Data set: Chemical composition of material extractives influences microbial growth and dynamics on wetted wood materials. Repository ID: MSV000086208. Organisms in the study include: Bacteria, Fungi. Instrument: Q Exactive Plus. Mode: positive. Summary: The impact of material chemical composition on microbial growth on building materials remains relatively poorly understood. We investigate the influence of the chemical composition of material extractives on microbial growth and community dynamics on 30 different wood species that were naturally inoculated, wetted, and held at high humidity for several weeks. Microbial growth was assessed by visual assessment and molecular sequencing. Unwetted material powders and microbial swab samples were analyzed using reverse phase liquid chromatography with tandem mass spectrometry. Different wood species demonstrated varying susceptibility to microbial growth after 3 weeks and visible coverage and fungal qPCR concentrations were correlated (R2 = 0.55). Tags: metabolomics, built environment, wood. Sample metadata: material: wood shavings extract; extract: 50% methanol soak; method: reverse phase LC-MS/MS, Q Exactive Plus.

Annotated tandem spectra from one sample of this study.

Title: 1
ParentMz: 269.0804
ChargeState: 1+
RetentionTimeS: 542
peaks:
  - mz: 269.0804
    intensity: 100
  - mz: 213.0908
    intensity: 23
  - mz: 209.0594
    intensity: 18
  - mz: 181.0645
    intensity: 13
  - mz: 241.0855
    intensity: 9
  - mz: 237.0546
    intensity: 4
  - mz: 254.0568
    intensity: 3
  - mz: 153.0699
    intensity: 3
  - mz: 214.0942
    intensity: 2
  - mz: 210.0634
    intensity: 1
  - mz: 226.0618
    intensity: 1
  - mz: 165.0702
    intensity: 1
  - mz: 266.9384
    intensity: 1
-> Likely formula C16H12O4 ([M+H]+, ion C16H13O4+).
Assigned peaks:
- 153.0699 = C12H9+
- 181.0645 = C13H9O+ (loss of C3H4O3)
- 209.0594 = C14H9O2+ (loss of C2H4O2)
- 213.0908 = C14H13O2+ (loss of C2O2)
- 237.0546 = C15H9O3+ (loss of CH4O)
- 241.0855 = C15H13O3+ (loss of CO)
- 269.0804 = C16H13O4+ precursor

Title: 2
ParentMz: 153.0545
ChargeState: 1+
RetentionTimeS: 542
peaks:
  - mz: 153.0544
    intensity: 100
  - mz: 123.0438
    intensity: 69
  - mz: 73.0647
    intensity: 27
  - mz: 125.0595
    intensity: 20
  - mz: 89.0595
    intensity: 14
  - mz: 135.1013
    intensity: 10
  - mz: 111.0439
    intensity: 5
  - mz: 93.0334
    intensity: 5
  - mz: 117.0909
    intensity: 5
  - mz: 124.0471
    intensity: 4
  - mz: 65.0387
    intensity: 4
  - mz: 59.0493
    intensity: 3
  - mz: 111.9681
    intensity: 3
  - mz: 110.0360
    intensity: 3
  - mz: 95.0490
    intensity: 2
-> Composition C8H9O3+; not identified further.
Assigned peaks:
- 65.0387 = C5H5+ (loss of C3H4O3)
- 93.0334 = C6H5O+ (loss of C2H4O2)
- 111.0439 = C6H7O2+ (loss of C2H2O)
- 123.0438 = C7H7O2+ (loss of CH2O)
- 125.0595 = C7H9O2+ (loss of CO)
- 153.0544 = C8H9O3+ precursor
Structure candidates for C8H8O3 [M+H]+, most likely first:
- Vanillin, COc1cc(C=O)ccc1O 19%
- 2-(methoxymethyl)cyclohexa-2,5-diene-1,4-dione, COCC1=CC(=O)C=CC1=O 12%
- 3,4-Methylenedioxyanisole, COc1ccc2c(c1)OCO2 8%
- 4-Hydroxy-2-methoxybenzaldehyde, COc1cc(O)ccc1C=O 6%
- COc1cccc2c1OCO2 4%
- other 51%

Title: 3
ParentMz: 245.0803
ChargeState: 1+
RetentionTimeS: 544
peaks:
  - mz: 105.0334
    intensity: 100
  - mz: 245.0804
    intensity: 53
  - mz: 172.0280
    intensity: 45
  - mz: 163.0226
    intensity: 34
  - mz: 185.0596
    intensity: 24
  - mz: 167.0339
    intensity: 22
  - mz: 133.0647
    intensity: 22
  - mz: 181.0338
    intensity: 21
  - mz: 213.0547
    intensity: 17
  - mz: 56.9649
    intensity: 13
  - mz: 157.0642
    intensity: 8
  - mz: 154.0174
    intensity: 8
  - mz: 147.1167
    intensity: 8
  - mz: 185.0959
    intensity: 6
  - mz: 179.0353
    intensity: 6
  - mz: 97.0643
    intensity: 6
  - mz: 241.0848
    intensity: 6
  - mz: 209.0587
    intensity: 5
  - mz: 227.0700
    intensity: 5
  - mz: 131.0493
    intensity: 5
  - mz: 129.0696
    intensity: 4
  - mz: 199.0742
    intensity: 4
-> Composition C14H13O4+; not identified further.
Assigned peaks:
- 97.0643 = C6H9O+
- 105.0334 = C7H5O+
- 129.0696 = C10H9+
- 131.0493 = C9H7O+
- 133.0647 = C9H9O+
- 157.0642 = C11H9O+ (loss of C3H4O3)
- 167.0339 = C8H7O4+ (loss of C6H6)
- 179.0353 = C9H7O4+ (loss of C5H6)
- 185.0596 = C12H9O2+ (loss of C2H4O2)
- 199.0742 = C13H11O2+ (loss of CH2O2)
- 209.0587 = C14H9O2+ (loss of 2 H2O)
- 213.0547 = C13H9O3+ (loss of CH4O)
- 227.0700 = C14H11O3+ (loss of H2O)
- 245.0804 = C14H13O4+ precursor

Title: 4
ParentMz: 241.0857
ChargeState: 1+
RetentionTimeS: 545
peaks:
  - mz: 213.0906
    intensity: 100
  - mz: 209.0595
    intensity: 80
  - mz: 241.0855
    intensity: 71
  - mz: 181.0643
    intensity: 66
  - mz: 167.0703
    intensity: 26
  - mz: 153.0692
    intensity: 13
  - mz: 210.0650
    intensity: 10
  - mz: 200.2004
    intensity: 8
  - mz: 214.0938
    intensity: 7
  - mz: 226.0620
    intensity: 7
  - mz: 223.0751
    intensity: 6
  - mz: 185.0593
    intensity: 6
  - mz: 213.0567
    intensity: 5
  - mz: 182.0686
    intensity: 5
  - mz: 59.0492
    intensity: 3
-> Likely formula C15H12O3 ([M+H]+, ion C15H13O3+).
Assigned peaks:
- 153.0692 = C12H9+ (loss of C3H4O3)
- 181.0643 = C13H9O+ (loss of C2H4O2)
- 185.0593 = C12H9O2+ (loss of C3H4O)
- 209.0595 = C14H9O2+ (loss of CH4O)
- 213.0567 = C13H9O3+ (loss of C2H4)
- 213.0906 = C14H13O2+ (loss of CO)
- 223.0751 = C15H11O2+ (loss of H2O)
- 241.0855 = C15H13O3+ precursor

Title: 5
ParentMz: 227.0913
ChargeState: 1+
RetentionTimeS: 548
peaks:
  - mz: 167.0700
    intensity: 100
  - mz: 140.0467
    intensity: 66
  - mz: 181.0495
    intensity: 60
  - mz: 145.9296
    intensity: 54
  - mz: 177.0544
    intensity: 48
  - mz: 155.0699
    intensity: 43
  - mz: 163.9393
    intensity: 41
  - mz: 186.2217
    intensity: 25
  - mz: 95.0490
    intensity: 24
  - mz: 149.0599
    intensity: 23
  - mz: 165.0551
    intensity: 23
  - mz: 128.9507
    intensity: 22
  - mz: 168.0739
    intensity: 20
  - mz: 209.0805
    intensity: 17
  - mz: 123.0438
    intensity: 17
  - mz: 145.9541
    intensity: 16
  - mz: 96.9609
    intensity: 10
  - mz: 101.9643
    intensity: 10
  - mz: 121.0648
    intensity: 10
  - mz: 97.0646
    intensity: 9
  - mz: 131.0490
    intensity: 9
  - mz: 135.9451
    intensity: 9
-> Likely formula C11H14O5 ([M+H]+, ion C11H15O5+).
Assigned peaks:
- 95.0490 = C6H7O+
- 97.0646 = C6H9O+
- 121.0648 = C8H9O+
- 123.0438 = C7H7O2+
- 131.0490 = C9H7O+ (loss of C2H8O4)
- 149.0599 = C9H9O2+ (loss of C2H6O3)
- 155.0699 = C8H11O3+ (loss of C3H4O2)
- 165.0551 = C9H9O3+ (loss of C2H6O2)
- 167.0700 = C9H11O3+ (loss of C2H4O2)
- 177.0544 = C10H9O3+ (loss of CH6O2)
- 181.0495 = C9H9O4+ (loss of C2H6O)
- 209.0805 = C11H13O4+ (loss of H2O)
